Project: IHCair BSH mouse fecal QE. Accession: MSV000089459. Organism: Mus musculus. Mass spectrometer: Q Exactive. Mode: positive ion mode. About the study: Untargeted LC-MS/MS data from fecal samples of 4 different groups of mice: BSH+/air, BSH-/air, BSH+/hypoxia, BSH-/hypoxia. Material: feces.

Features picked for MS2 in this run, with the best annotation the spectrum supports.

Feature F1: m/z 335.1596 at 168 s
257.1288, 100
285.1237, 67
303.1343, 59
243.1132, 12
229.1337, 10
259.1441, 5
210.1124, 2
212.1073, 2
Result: C17H23N2O5+; most likely C17H22N2O5 as [M+H]+. No structure assigned. (p = 0.93).
Assigned peaks: 229.1337: C14H17N2O+ loss of C3H6O4; 243.1132: C14H15N2O2+ loss of C3H8O3; 257.1288: C15H17N2O2+ loss of C2H6O3; 259.1441: C15H19N2O2+ loss of C2H4O3; 285.1237: C16H17N2O3+ loss of CH6O2; 303.1343: C16H19N2O4+ loss of CH4O

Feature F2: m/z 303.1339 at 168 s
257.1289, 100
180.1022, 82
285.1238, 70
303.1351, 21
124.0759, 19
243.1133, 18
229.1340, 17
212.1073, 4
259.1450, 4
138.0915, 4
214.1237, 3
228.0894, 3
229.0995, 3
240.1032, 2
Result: Ion formula C16H19N2O4+; adduct and structure open. (p = 0.99).
Assigned peaks: 124.0759: C7H10NO+ loss of C9H9NO3; 180.1022: C10H14NO2+ loss of C6H5NO2; 229.1340: C14H17N2O+ loss of C2H2O3; 243.1133: C14H15N2O2+ loss of C2H4O2; 257.1289: C15H17N2O2+ loss of CH2O2; 285.1238: C16H17N2O3+ loss of H2O; 303.1351: C16H19N2O4+ (precursor)

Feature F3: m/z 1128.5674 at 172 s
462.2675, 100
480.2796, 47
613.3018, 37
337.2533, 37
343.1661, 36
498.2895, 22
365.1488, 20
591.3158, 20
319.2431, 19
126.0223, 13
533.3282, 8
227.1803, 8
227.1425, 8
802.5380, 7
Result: No confident match or formula.

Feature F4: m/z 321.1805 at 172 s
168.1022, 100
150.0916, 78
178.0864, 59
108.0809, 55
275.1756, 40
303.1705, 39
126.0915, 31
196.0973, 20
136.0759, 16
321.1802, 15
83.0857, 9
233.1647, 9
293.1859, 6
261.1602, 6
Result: C17H25N2O4+; most likely C17H24N2O4 as [M+H]+. No structure assigned. (p = 0.92).
Assigned peaks: 83.0857: C6H11+; 108.0809: C7H10N+; 126.0915: C7H12NO+ loss of C10H13NO3; 136.0759: C8H10NO+ loss of C9H15NO3; 150.0916: C9H12NO+ loss of C8H13NO3; 168.1022: C9H14NO2+ loss of C8H11NO2; 178.0864: C10H12NO2+ loss of C7H13NO2; 196.0973: C10H14NO3+ loss of C7H11NO; 233.1647: C14H21N2O+ loss of C3H4O3; 261.1602: C15H21N2O2+ loss of C2H4O2; 275.1756: C16H23N2O2+ loss of CH2O2; 293.1859: C16H25N2O3+ loss of CO; 303.1705: C17H23N2O3+ loss of H2O; 321.1802: C17H25N2O4+ (precursor)

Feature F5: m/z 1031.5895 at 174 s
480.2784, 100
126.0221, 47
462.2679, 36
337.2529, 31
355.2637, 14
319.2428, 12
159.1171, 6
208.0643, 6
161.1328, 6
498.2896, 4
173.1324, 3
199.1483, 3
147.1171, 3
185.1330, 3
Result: Ion formula C52H91N2O14S2+; adduct and structure open. Class: Steroids and steroid derivatives. (p = 1.00).
Assigned peaks: 126.0221: C2H8NO3S+; 159.1171: C12H15+; 161.1328: C12H17+; 208.0643: C7H14NO4S+; 355.2637: C24H35O2+; 462.2679: C26H40NO4S+; 480.2784: C26H42NO5S+
Candidates for C26H45NO7S [2M+H]+, with the chance of each: taurohyocholic acid, CC(CCC(=O)NCCS(=O)(=O)O)C1CCC2C3C(O)C(O)C4CC(O)CCC4(C)C3CCC12C 0.30; not listed 0.70

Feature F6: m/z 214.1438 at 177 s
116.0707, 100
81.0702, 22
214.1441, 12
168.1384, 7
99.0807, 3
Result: C11H20NO3+; most likely C11H19NO3 as [M+H]+. No structure assigned. Class: Carboxylic acids and derivatives. (p = 1.00).
Assigned peaks: 81.0702: C6H9+ loss of C5H11NO3; 116.0707: C5H10NO2+ loss of C6H10O; 168.1384: C10H18NO+ loss of CH2O2; 214.1441: C11H20NO3+ (precursor)
Candidates for C11H19NO3 [M+H]+, with the chance of each: 1-(4-methylpentanoyl)pyrrolidine-2-carboxylic acid, CC(C)CCC(=O)N1CCCC1C(=O)O (in silico) 0.10; 1-hexanoylpyrrolidine-2-carboxylic acid, CCCCCC(=O)N1CCCC1C(=O)O 0.04; not listed 0.86

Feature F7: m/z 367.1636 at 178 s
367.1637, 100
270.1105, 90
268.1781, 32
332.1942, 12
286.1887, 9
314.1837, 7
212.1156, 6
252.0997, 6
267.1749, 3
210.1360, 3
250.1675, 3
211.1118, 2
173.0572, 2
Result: C19H24N2NaO4+; most likely C19H24N2O4 as [M+Na]+. No structure assigned. Class: Carboxylic acids and derivatives. (p = 0.97).
Assigned peaks: 252.0997: C14H15NNaO2+ loss of C5H9NO2; 270.1105: C14H17NNaO3+ loss of C5H7NO; 367.1637: C19H24N2NaO4+ (precursor)
Candidates for C19H24N2O4 [M+Na]+, with the chance of each: O=C(O)C1CCCN1C(=O)C1CCCN1C(=O)CCc1ccccc1 (in silico) 0.21; not listed 0.79

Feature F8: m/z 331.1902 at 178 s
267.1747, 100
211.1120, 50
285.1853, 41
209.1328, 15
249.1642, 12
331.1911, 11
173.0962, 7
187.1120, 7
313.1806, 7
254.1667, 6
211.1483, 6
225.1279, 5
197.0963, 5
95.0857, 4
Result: Ion formula C20H27O4+; adduct and structure open. Class: Prenol lipids. (p = 1.00).
Assigned peaks: 95.0857: C7H11+; 173.0962: C12H13O+ loss of C8H14O3; 187.1120: C13H15O+ loss of C7H12O3; 197.0963: C14H13O+ loss of C6H14O3; 209.1328: C16H17+ loss of C4H10O4; 211.1120: C15H15O+ loss of C5H12O3; 211.1483: C16H19+ loss of C4H8O4; 225.1279: C16H17O+ loss of C4H10O3; 249.1642: C19H21+ loss of CH6O4; 267.1747: C19H23O+ loss of CH2O2 + H2O; 285.1853: C19H25O2+ loss of CH2O2; 313.1806: C20H25O3+ loss of H2O; 331.1911: C20H27O4+ (precursor)

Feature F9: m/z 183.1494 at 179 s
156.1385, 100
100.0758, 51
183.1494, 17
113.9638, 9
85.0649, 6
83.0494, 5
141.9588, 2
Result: Ion formula C10H19N2O+; adduct and structure open. (p = 0.99).
Assigned peaks: 83.0494: C5H7O+ loss of C5H12N2; 85.0649: C5H9O+ loss of C5H10N2; 100.0758: C5H10NO+ loss of C5H9N; 156.1385: C9H18NO+ loss of HCN; 183.1494: C10H19N2O+ (precursor)

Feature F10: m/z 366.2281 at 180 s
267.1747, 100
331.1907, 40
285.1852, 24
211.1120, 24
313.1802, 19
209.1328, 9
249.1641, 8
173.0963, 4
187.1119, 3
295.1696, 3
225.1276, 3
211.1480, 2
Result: C20H32NO5+; most likely C20H28O5 as [M+NH4]+. No structure assigned. Class: Prenol lipids. (p = 0.98).
Assigned peaks: 173.0963: C12H13O+ loss of C8H19NO4; 249.1641: C19H21+ loss of CH11NO5; 267.1747: C19H23O+ loss of CH9NO4; 285.1852: C19H25O2+ loss of CH7NO3; 313.1802: C20H25O3+ loss of 2 H2O + NH3; 331.1907: C20H27O4+ loss of H2O + NH3

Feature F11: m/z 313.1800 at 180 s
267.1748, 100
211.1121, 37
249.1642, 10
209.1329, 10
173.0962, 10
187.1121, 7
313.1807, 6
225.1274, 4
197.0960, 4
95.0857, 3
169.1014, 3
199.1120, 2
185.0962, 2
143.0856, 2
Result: Ion formula C20H25O3+; adduct and structure open. (p = 1.00).
Assigned peaks: 173.0962: C12H13O+ loss of C8H12O2; 187.1121: C13H15O+ loss of C7H10O2; 209.1329: C16H17+ loss of C4H8O3; 211.1121: C15H15O+ loss of C5H10O2; 225.1274: C16H17O+ loss of C4H8O2; 249.1642: C19H21+ loss of CH2O2 + H2O; 267.1748: C19H23O+ loss of CH2O2; 313.1807: C20H25O3+ (precursor)

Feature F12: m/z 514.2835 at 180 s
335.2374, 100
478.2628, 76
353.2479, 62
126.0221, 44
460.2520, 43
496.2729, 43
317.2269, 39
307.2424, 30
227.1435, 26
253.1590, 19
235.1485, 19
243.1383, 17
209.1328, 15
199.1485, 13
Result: Ion formula C26H44NO7S+; adduct and structure open. Class: Steroids and steroid derivatives. (p = 1.00).
Assigned peaks: 126.0221: C2H8NO3S+; 199.1485: C15H19+; 209.1328: C16H17+; 227.1435: C16H19O+; 235.1485: C18H19+; 243.1383: C16H19O2+; 253.1590: C18H21O+; 307.2424: C23H31+; 317.2269: C24H29+ loss of C2H15NO7S; 335.2374: C24H31O+ loss of C2H13NO6S; 353.2479: C24H33O2+ loss of C2H11NO5S; 460.2520: C26H38NO4S+ loss of 3 H2O; 478.2628: C26H40NO5S+ loss of 2 H2O; 496.2729: C26H42NO6S+ loss of H2O

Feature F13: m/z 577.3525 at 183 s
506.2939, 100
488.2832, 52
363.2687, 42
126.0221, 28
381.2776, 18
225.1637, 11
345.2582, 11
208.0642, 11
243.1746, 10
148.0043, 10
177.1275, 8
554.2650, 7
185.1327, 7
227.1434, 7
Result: C28H53N2O8S+; most likely C28H49NO8S as [M+NH4]+. No structure assigned. (p = 0.97).
Assigned peaks: 126.0221: C2H8NO3S+; 177.1275: C12H17O+; 185.1327: C14H17+; 208.0642: C7H14NO4S+; 225.1637: C17H21+; 227.1434: C16H19O+; 243.1746: C17H23O+; 345.2582: C18H37N2O2S+; 488.2832: C28H42NO4S+ loss of H11NO4; 506.2939: C28H44NO5S+ loss of H9NO3

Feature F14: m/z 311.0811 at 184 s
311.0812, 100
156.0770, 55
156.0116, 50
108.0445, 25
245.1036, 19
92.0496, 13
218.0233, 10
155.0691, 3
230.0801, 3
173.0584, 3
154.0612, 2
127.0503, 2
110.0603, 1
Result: C12H14N4O4S, seen as [M+H]+. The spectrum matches Sulfadimethoxine, O(C)c1nc(NS(=O)(=O)c2ccc(N)cc2)cc(OC)n1 (MSI level 2). Belongs to Benzenoids > Benzene and substituted derivatives.
Assigned peaks: 92.0496: C6H6N+ (piece *c1ccc(N)cc1); 108.0445: C6H6NO+; 110.0603: C6H8NO+; 127.0503: C5H7N2O2+ loss of C7H8N2O2S; 154.0612: C6H8N3O2+ (piece *Nc1cc(OC)nc(OC)n1); 156.0116: C6H6NO2S+ (piece *S(=O)(=O)c1ccc(N)cc1); 156.0770: C6H10N3O2+ (piece *Nc1cc(OC)nc(OC)n1); 218.0233: C6H8N3O4S+ (piece *S(=O)(=O)Nc1cc(OC)nc(OC)n1); 245.1036: C12H13N4O2+ loss of H2O2S; 311.0812: C12H15N4O4S+ (precursor)

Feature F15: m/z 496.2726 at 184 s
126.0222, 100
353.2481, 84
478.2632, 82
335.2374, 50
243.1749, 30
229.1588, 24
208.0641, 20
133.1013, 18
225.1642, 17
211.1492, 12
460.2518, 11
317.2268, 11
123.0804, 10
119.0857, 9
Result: Ion formula C26H42NO6S+; adduct and structure open. Class: Steroids and steroid derivatives. (p = 1.00) May be an in-source fragment of F12.
Assigned peaks: 119.0857: C9H11+; 123.0804: C8H11O+; 126.0222: C2H8NO3S+; 133.1013: C10H13+; 208.0641: C7H14NO4S+; 211.1492: C16H19+; 225.1642: C17H21+; 229.1588: C16H21O+; 243.1749: C17H23O+; 317.2268: C24H29+ loss of C2H13NO6S; 335.2374: C24H31O+ loss of C2H11NO5S; 353.2481: C24H33O2+ loss of C2H9NO4S; 460.2518: C26H38NO4S+ loss of 2 H2O; 478.2632: C26H40NO5S+ loss of H2O

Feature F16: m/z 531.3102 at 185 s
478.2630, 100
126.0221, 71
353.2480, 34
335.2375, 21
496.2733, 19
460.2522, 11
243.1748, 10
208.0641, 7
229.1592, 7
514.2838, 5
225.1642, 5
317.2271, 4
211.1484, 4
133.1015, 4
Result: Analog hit: a known compound | CC(CCC(=O)O)C1CCC2C3C(O)CC4CC(NCCS(=O)(=O)O)CCC4(C)C3CCC12C | [M+NH4]+ | delta +13.9793 | +O -H2. (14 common, 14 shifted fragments) Likely C26H43NO7S, observed as [M+NH4]+. The scaffold is a hypothesis.
Assigned peaks: 126.0221: C2H8NO3S+; 133.1015: C10H13+; 211.1484: C16H19+; 225.1642: C17H21+; 229.1592: C16H21O+; 460.2522: C26H38NO4S+ loss of H9NO3; 478.2630: C26H40NO5S+ loss of 2 H2O + NH3; 496.2733: C26H42NO6S+ loss of H2O + NH3; 514.2838: C26H44NO7S+ loss of NH3

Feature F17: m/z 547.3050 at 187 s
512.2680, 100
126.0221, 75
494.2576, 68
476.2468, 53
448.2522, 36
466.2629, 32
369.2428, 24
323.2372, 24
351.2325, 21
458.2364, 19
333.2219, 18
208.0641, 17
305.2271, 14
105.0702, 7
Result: Best ion formula, uncertain: C26H47N2O8S+. (p = 0.69).
Assigned peaks: 105.0702: C8H9+; 126.0221: C2H8NO3S+; 208.0641: C7H14NO4S+; 448.2522: C25H38NO4S+ loss of CH9NO4; 458.2364: C26H36NO4S+ loss of H11NO4; 466.2629: C25H40NO5S+ loss of CH7NO3; 476.2468: C26H38NO5S+ loss of H9NO3; 494.2576: C26H40NO6S+ loss of 2 H2O + NH3; 512.2680: C26H42NO7S+ loss of H2O + NH3

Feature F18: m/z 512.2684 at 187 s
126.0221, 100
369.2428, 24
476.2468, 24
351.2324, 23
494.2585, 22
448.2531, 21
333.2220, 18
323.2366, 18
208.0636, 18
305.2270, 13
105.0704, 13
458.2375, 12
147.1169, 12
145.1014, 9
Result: Ion formula C26H42NO7S+; adduct and structure open. Class: Steroids and steroid derivatives. (p = 0.99) Possibly an in-source product of F17.
Assigned peaks: 105.0704: C8H9+; 126.0221: C2H8NO3S+; 145.1014: C11H13+; 147.1169: C11H15+; 208.0636: C7H14NO4S+; 305.2270: C23H29+; 323.2366: C23H31O+ loss of C3H11NO6S; 333.2220: C24H29O+ loss of C2H13NO6S; 351.2324: C24H31O2+ loss of C2H11NO5S; 369.2428: C24H33O3+ loss of C2H9NO4S; 448.2531: C25H38NO4S+ loss of CH2O2 + H2O; 458.2375: C26H36NO4S+ loss of 3 H2O; 476.2468: C26H38NO5S+ loss of 2 H2O; 494.2585: C26H40NO6S+ loss of H2O

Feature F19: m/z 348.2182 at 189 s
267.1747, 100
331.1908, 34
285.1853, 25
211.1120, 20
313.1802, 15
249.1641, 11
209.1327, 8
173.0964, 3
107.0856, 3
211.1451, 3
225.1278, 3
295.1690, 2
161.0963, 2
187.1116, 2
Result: C20H30NO4+; most likely C20H26O4 as [M+NH4]+. No structure assigned. (p = 0.99).
Assigned peaks: 249.1641: C19H21+ loss of CH9NO4; 267.1747: C19H23O+ loss of CH7NO3; 285.1853: C19H25O2+ loss of CH5NO2; 313.1802: C20H25O3+ loss of H2O + NH3; 331.1908: C20H27O4+ loss of NH3
Candidates for C20H26O4 [M+NH4]+, with the chance of each: C=C(CO)c1ccc2c(c1)C(O)CC1C(C)(C(=O)O)CCCC21C 0.07; 15-Hydroxy-7-oxodehydroabietic acid, CC(C)(O)c1ccc2c(c1)C(=O)CC1C(C)(C(=O)O)CCCC21C 0.03; not listed 0.90

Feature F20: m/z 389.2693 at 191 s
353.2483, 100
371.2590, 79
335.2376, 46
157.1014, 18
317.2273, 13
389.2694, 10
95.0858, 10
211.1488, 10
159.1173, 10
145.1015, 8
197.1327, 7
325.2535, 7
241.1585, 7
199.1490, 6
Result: Ion formula C24H37O4+; adduct and structure open. Class: Steroids and steroid derivatives. (p = 1.00).
Assigned peaks: 95.0858: C7H11+; 145.1015: C11H13+; 157.1014: C12H13+; 159.1173: C12H15+; 197.1327: C15H17+ loss of C9H20O4; 199.1490: C15H19+ loss of C9H18O4; 211.1488: C16H19+ loss of C8H18O4; 241.1585: C17H21O+ loss of C7H16O3; 317.2273: C24H29+ loss of H8O4; 325.2535: C23H33O+ loss of CH2O2 + H2O; 335.2376: C24H31O+ loss of 3 H2O; 353.2483: C24H33O2+ loss of 2 H2O; 371.2590: C24H35O3+ loss of H2O; 389.2694: C24H37O4+ (precursor)

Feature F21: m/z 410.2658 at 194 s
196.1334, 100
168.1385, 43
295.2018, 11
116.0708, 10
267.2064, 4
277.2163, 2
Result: C21H36N3O5+; most likely C21H35N3O5 as [M+H]+. No structure assigned. Class: Carboxylic acids and derivatives. (p = 0.99).
Assigned peaks: 116.0708: C5H10NO2+; 168.1385: C10H18NO+; 196.1334: C11H18NO2+; 295.2018: C16H27N2O3+ loss of C5H9NO2

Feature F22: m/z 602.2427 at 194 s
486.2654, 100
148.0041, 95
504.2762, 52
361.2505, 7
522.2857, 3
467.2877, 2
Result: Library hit: CC(CCC(=O)NCCS(=O)(=O)O)C1CCC2C3CCC4CC(OS(=O)(=O)O)CCC4(C)C3CC(O)C12C; C26H45NO9S2; [M+Na]+. The isomer CC(CCC(=O)NCCS(=O)(=O)O)C1CCC2C3C(O)CC4CC(OS(=O)(=O)O)CCC4(C)C3CCC12C fits about as well.
Assigned peaks: 486.2654: C25H42O7S+•; 504.2762: C26H43NNaO5S+ loss of H2O4S; 522.2857: C26H45NNaO6S+ loss of SO3

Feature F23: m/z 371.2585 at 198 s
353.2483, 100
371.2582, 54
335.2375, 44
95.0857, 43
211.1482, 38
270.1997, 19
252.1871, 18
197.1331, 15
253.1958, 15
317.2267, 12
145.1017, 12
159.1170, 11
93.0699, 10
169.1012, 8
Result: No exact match. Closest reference: 3a,4b,7a-trihydroxy-5b-cholanoic acid, CC(CCC(=O)O)C1CCC2C3C(O)CC4C(O)C(O)CCC4(C)C3CCC12C ([M+H-2H2O]+ 373.2737), shifted by -2.0157 (-H2). 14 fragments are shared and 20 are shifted. Ion formula C24H35O3+. Treat the relationship as a lead only.
Assigned peaks: 93.0699: C7H9+; 95.0857: C7H11+; 145.1017: C11H13+; 159.1170: C12H15+; 169.1012: C13H13+; 197.1331: C15H17+ loss of C9H18O3; 211.1482: C16H19+ loss of C8H16O3; 252.1871: C19H24+•; 253.1958: C19H25+ loss of C5H10O3; 317.2267: C24H29+ loss of 3 H2O; 335.2375: C24H31O+ loss of 2 H2O; 353.2483: C24H33O2+ loss of H2O; 371.2582: C24H35O3+ (precursor)

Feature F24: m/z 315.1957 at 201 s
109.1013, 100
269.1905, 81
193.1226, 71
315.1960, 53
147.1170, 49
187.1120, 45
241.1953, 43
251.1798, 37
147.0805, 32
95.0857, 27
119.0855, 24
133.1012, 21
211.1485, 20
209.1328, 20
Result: Ion formula C20H27O3+; adduct and structure open. (p = 1.00).
Assigned peaks: 95.0857: C7H11+; 109.1013: C8H13+; 119.0855: C9H11+ loss of C11H16O3; 133.1012: C10H13+ loss of C10H14O3; 147.0805: C10H11O+ loss of C10H16O2; 147.1170: C11H15+ loss of C9H12O3; 187.1120: C13H15O+ loss of C7H12O2; 193.1226: C12H17O2+ loss of C8H10O; 209.1328: C16H17+ loss of C4H10O3; 211.1485: C16H19+ loss of C4H8O3; 241.1953: C18H25+ loss of C2H2O3; 251.1798: C19H23+ loss of CH2O2 + H2O; 269.1905: C19H25O+ loss of CH2O2; 315.1960: C20H27O3+ (precursor)

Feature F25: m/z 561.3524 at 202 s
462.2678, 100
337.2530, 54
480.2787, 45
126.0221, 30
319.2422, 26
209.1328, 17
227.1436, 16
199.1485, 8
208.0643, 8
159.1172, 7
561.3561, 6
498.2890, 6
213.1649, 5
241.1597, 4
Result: Not annotated.

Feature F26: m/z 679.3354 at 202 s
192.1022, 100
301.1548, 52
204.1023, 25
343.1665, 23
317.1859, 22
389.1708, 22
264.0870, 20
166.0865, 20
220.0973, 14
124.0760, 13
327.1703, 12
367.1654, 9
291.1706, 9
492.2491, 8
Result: No annotation.

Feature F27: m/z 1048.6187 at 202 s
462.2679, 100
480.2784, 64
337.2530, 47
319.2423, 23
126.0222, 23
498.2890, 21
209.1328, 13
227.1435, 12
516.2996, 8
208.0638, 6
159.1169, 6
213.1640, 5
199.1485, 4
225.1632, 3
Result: Ion formula C52H94N3O14S2+; adduct and structure open. This ion alone may not settle the call. (p = 0.98).
Assigned peaks: 126.0222: C2H8NO3S+; 159.1169: C12H15+; 199.1485: C15H19+; 208.0638: C7H14NO4S+; 213.1640: C16H21+; 227.1435: C16H19O+; 480.2784: C26H42NO5S+

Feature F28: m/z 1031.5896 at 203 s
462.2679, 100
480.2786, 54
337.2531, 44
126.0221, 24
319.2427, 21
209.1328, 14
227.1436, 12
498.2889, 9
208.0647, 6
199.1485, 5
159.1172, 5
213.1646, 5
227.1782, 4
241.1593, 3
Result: Ion formula C52H91N2O14S2+; adduct and structure open. Class: Steroids and steroid derivatives. (p = 1.00).
Assigned peaks: 126.0221: C2H8NO3S+; 159.1172: C12H15+; 199.1485: C15H19+; 208.0647: C7H14NO4S+; 213.1646: C16H21+; 227.1436: C16H19O+; 462.2679: C26H40NO4S+; 480.2786: C26H42NO5S+
Candidates for C26H45NO7S [2M+H]+, with the chance of each: Taurocholic acid, CC(CCC(=O)NCCS(=O)(=O)O)C1CCC2C3C(O)CC4CC(O)CCC4(C)C3CC(O)C12C 0.30; not listed 0.70

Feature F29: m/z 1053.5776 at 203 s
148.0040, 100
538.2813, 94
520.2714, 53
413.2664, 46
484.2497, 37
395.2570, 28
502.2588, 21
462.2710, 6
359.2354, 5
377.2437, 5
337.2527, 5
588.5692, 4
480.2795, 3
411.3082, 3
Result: Ion formula C52H90N2NaO14S2+; adduct and structure open. Class: Steroids and steroid derivatives. (p = 1.00).
Assigned peaks: 377.2437: C21H33N2O4+

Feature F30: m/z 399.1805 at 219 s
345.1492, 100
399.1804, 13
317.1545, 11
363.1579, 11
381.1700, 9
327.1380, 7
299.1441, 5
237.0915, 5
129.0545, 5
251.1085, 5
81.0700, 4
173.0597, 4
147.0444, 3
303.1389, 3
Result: Ion formula C23H27O6+; adduct and structure open. (p = 0.99).
Assigned peaks: 81.0700: C6H9+; 129.0545: C6H9O3+; 237.0915: C16H13O2+ loss of C7H14O4; 299.1441: C22H19O+ loss of CH8O5; 317.1545: C22H21O2+ loss of CH6O4; 327.1380: C23H19O2+ loss of H8O4; 345.1492: C23H21O3+ loss of 3 H2O; 363.1579: C23H23O4+ loss of 2 H2O; 381.1700: C23H25O5+ loss of H2O; 399.1804: C23H27O6+ (precursor)

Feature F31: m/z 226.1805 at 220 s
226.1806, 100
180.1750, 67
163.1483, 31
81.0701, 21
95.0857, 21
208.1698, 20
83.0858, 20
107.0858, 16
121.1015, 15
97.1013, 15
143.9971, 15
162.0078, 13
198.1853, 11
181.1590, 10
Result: Ion formula C13H24NO2+; adduct and structure open. (p = 1.00).
Assigned peaks: 81.0701: C6H9+ loss of C7H15NO2; 83.0858: C6H11+ loss of C7H13NO2; 95.0857: C7H11+ loss of C6H13NO2; 97.1013: C7H13+ loss of C6H11NO2; 107.0858: C8H11+ loss of C5H13NO2; 121.1015: C9H13+ loss of C4H11NO2; 163.1483: C12H19+ loss of CH5NO2; 180.1750: C12H22N+ loss of CH2O2; 181.1590: C12H21O+ loss of CH3NO; 198.1853: C12H24NO+ loss of CO; 208.1698: C13H22NO+ loss of H2O; 226.1806: C13H24NO2+ (precursor)

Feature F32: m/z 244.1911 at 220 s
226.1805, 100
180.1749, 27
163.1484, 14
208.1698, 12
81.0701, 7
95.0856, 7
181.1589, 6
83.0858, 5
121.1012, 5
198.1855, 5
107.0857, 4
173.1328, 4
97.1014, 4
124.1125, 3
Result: C13H26NO3+; most likely C13H25NO3 as [M+H]+. No structure assigned. Class: Fatty Acyls. (p = 0.99).
Assigned peaks: 81.0701: C6H9+ loss of C7H17NO3; 83.0858: C6H11+ loss of C7H15NO3; 95.0856: C7H11+ loss of C6H15NO3; 107.0857: C8H11+ loss of C5H15NO3; 121.1012: C9H13+ loss of C4H13NO3; 163.1484: C12H19+ loss of CH7NO3; 173.1328: C13H17+ loss of H9NO3; 180.1749: C12H22N+ loss of CH2O2 + H2O; 181.1589: C12H21O+ loss of CH5NO2; 198.1855: C12H24NO+ loss of CH2O2; 208.1698: C13H22NO+ loss of 2 H2O; 226.1805: C13H24NO2+ loss of H2O
Candidates for C13H25NO3 [M+H]+, with the chance of each: 13-amino-13-oxotridecanoic acid, NC(=O)CCCCCCCCCCCC(=O)O (in silico) 0.21; not listed 0.79

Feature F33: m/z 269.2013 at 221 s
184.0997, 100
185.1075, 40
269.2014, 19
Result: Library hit: 6PPD; C18H24N2; [M+H]+; CC(C)CC(C)Nc1ccc(Nc2ccccc2)cc1. Isomers are not excluded.
Assigned peaks: 184.0997: C12H12N2+•; 185.1075: C12H13N2+ loss of C6H12; 269.2014: C18H25N2+ (precursor)
